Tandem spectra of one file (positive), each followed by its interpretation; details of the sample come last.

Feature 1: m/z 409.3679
81.070	69	C6H9+
83.086	34	C6H11+
93.070	21	C7H9+
95.086	100	C7H11+
97.101	42	C7H13+
107.085	28	C8H11+
109.101	71	C8H13+
111.117	16	C8H15+
121.101	38	C9H13+
123.117	38	C9H15+
135.117	34	C10H15+
137.133	20	C10H17+
149.133	27	C11H17+
163.148	18	C12H19+
373.308	32
373.350	39
391.319	16
391.360	94
Interpretation: Composition C26H49O3+; not identified further. Observed at 11.1 min.

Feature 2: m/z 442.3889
81.070	72	C6H9+
83.086	36	C6H11+
93.070	23	C7H9+
95.086	100	C7H11+
97.101	40	C7H13+
109.101	83	C8H13+
121.101	38	C9H13+
123.117	69	C9H15+
133.101	22	C10H13+
135.117	30	C10H15+
137.133	32	C10H17+
149.133	24	C11H17+
151.148	22	C11H19+
163.148	24	C12H19+
361.347	52	C25H45O+ (CH7NO3 lost)
375.326	55	C25H43O2+ (CH9NO2 lost)
389.342	98	C26H45O2+ (2 H2O + NH3 lost)
407.353	92	C26H47O3+ (H2O + NH3 lost)
Interpretation: C26H52NO4+; most likely C26H48O4 as [M+NH4]+. No structure assigned. Observed at 11.1 min.

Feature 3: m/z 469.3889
81.070	46	C6H9+
83.086	23	C6H11+
95.086	49	C7H11+
97.101	21	C7H13+
107.086	18	C8H11+
109.101	45	C8H13+
121.101	30	C9H13+
123.117	25	C9H15+
133.101	14	C10H13+
135.117	22	C10H15+
137.133	15	C10H17+
147.117	15	C11H15+
149.133	19	C11H17+
387.362	14	C27H47O+ (CH6O4 lost)
397.344	17
405.373	75	C27H49O2+ (CH2O2 + H2O lost)
415.357	100	C28H47O2+ (3 H2O lost)
433.368	86	C28H49O3+ (2 H2O lost)
Interpretation: Ion formula probably C28H53O5+. Observed at 11.1 min.

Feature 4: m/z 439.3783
81.070	70	C6H9+
83.086	50	C6H11+
85.101	27	C6H13+
93.070	26	C7H9+
95.086	100	C7H11+
97.101	51	C7H13+
107.086	43	C8H11+
109.101	75	C8H13+
111.117	23	C8H15+
121.101	34	C9H13+
123.117	57	C9H15+
135.117	41	C10H15+
137.132	31	C10H17+
149.132	40	C11H17+
163.148	26	C12H19+
375.326	26	C25H43O2+ (C2H8O2 lost)
403.362	69
421.369	53
Interpretation: Composition C27H51O4+; not identified further. Observed at 11.2 min.

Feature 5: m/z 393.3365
81.070	62	C6H9+
83.086	50	C6H11+
93.070	28	C7H9+
95.086	86	C7H11+
97.101	37	C7H13+
107.086	39	C8H11+
109.101	61	C8H13+
119.086	22	C9H11+
121.101	32	C9H13+
123.117	43	C9H15+
135.117	40	C10H15+
137.133	29	C10H17+
147.117	20	C11H15+
149.133	33	C11H17+
347.331	36	C24H43O+ (CH2O2 lost)
357.315	21	C25H41O+ (2 H2O lost)
375.327	100	C25H43O2+ (H2O lost)
393.337	56	precursor
Interpretation: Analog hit: bempedoic acid | CC(C)(CCCCCC(O)CCCCCC(C)(C)C(=O)O)C(=O)O | [M+H-2H2O]+ | delta +84.0939 | +C6H12. Ion formula C25H45O3+. Most simply C6H12 more (longer chain), position undetermined. The formula is firmer than the structure. Observed at 11.2 min.

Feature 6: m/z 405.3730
81.070	82	C6H9+
83.086	20	C6H11+
91.054	6	C7H7+
95.086	100	C7H11+
97.101	27	C7H13+
107.086	14	C8H11+
109.101	64	C8H13+
111.117	7	C8H15+
121.101	22	C9H13+
123.117	43	C9H15+
135.117	19	C10H15+
137.133	16	C10H17+
147.117	13	C11H15+
149.133	7	C11H17+
151.148	12	C11H19+
167.085	12
177.164	6	C13H21+
387.364	14
Interpretation: Composition C27H49O2+; not identified further. Observed at 11.2 min.

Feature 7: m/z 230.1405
82.065	1	C5H8N+
107.060	2	C6H7N2+
118.949	5
119.957	2
120.965	2
124.087	3	C6H10N3+
136.960	3
147.092	1	C9H11N2+ (C3H5N3 lost)
147.952	1
148.087	20	C8H10N3+ (C4H6N2 lost)
165.962	8
172.087	4	C10H10N3+ (C2H6N2 lost)
188.118	3	C11H14N3+ (CH2N2 lost)
189.114	8	C10H13N4+ (C2H3N lost)
190.121	3	C10H14N4+•
212.129	5
213.114	4	C12H13N4+ (NH3 lost)
230.141	100	precursor
Interpretation: Composition C12H16N5+; not identified further. This ion alone may not settle the call. Observed at 13.1 min.

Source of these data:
Source given for the study: environmental samples
Mass spectrometer: Q Exactive
Preparation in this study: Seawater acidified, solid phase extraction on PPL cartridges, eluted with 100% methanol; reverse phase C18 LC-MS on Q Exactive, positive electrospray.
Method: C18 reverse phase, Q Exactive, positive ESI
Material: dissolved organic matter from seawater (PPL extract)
Extract: solid phase extraction (PPL), methanol
Study: Lab ETNP 2017 and 2018
MassIVE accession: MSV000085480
